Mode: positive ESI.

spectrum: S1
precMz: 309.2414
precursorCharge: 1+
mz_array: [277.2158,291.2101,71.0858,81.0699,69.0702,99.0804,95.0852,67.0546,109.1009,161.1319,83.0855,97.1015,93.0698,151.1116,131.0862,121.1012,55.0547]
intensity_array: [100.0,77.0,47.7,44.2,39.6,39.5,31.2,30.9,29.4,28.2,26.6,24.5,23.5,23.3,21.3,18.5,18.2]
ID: Composition C19H33O3+; not identified further. RT = 6.5 min.
Peak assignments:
  55.0547: C4H7+
  67.0546: C5H7+
  69.0702: C5H9+
  71.0858: C5H11+
  81.0699: C6H9+
  83.0855: C6H11+
  93.0698: C7H9+
  95.0852: C7H11+
  97.1015: C7H13+
  99.0804: C6H11O+
  109.1009: C8H13+
  121.1012: C9H13+ loss of C10H20O3
  131.0862: C10H11+ loss of C9H22O3
  151.1116: C10H15O+ loss of C9H18O2
  161.1319: C12H17+ loss of C7H16O3
  277.2158: C18H29O2+ loss of CH4O

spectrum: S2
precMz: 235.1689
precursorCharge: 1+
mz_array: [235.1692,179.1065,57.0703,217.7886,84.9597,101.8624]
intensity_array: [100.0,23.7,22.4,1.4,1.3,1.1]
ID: C15H23O2+; most likely C15H22O2 as [M+H]+. No structure assigned. RT = 6.3 min.
Candidates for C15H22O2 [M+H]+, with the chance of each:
  3,5-Ditert-butyl-4-hydroxybenzaldehyde, CC(C)(C)c1cc(C=O)cc(C(C)(C)C)c1O: 0.44
  3,5-Di-tert-butylsalicylaldehyde, CC(C)(C)c1cc(C=O)c(O)c(C(C)(C)C)c1: 0.08
  something else: 0.48
Peak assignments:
  57.0703: C4H9+ loss of C11H14O2
  179.1065: C11H15O2+ loss of C4H8
  235.1692: precursor

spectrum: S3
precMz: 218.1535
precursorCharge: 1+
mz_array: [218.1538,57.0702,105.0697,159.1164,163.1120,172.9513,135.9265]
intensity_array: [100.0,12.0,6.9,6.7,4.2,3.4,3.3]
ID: Composition C14H20NO+; not identified further. RT = 6.6 min.
Peak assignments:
  57.0702: C4H9+ loss of C10H11NO
  105.0697: C8H9+ loss of C6H11NO
  159.1164: C12H15+ loss of C2H5NO
  163.1120: C11H15O+ loss of C3H5N
  218.1538: precursor

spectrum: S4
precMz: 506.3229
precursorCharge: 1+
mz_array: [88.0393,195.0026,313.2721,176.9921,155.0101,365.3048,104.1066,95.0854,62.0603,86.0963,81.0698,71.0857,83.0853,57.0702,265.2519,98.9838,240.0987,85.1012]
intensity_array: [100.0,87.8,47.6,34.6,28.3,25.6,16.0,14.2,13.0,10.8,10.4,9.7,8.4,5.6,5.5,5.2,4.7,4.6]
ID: [M+H]+ of LPE 20:2, C25H48NO7P. RT = 6.5 min.
Peak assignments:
  57.0702: C4H9+
  62.0603: C2H8NO+
  71.0857: C5H11+
  81.0698: C6H9+
  83.0853: C6H11+
  85.1012: C6H13+
  86.0963: C5H12N+
  88.0393: C3H6NO2+
  95.0854: C7H11+
  98.9838: H4O4P+
  104.1066: C5H14NO+
  155.0101: C3H8O5P+
  240.0987: C8H19NO5P+
  265.2519: C18H33O+
  365.3048: C23H41O3+ loss of C2H8NO4P

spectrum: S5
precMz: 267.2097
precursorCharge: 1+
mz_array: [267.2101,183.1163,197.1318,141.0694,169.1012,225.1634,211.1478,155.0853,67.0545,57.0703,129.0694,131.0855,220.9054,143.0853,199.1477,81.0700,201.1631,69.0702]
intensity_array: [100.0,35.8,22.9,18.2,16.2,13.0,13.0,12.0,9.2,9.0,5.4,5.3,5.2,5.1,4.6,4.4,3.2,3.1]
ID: Composition C20H27+; not identified further. RT = 6.6 min.
Candidates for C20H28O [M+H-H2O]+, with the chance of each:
  Dehydroabietal, CC(C)c1ccc2c(c1)CCC1C(C)(C=O)CCCC21C: 0.22
  something else: 0.78
Peak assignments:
  57.0703: C4H9+
  67.0545: C5H7+
  69.0702: C5H9+ loss of C15H18
  81.0700: C6H9+ loss of C14H18
  129.0694: C10H9+ loss of C10H18
  131.0855: C10H11+ loss of C10H16
  141.0694: C11H9+ loss of C9H18
  143.0853: C11H11+ loss of C9H16
  155.0853: C12H11+ loss of C8H16
  169.1012: C13H13+ loss of C7H14
  183.1163: C14H15+ loss of C6H12
  197.1318: C15H17+ loss of C5H10
  199.1477: C15H19+ loss of C5H8
  201.1631: C15H21+ loss of C5H6
  211.1478: C16H19+ loss of C4H8
  225.1634: C17H21+ loss of C3H6
  267.2101: precursor

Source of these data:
Organism or sample type: Mus musculus
MS platform: Q Exactive
Preparation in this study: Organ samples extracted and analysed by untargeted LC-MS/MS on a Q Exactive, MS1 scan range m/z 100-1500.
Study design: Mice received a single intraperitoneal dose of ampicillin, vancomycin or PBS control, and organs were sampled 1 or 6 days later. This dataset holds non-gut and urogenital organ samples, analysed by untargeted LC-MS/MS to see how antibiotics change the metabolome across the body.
This injection: sex: female; material: lung
Study: ABX 3D Mouse Plates 22-28
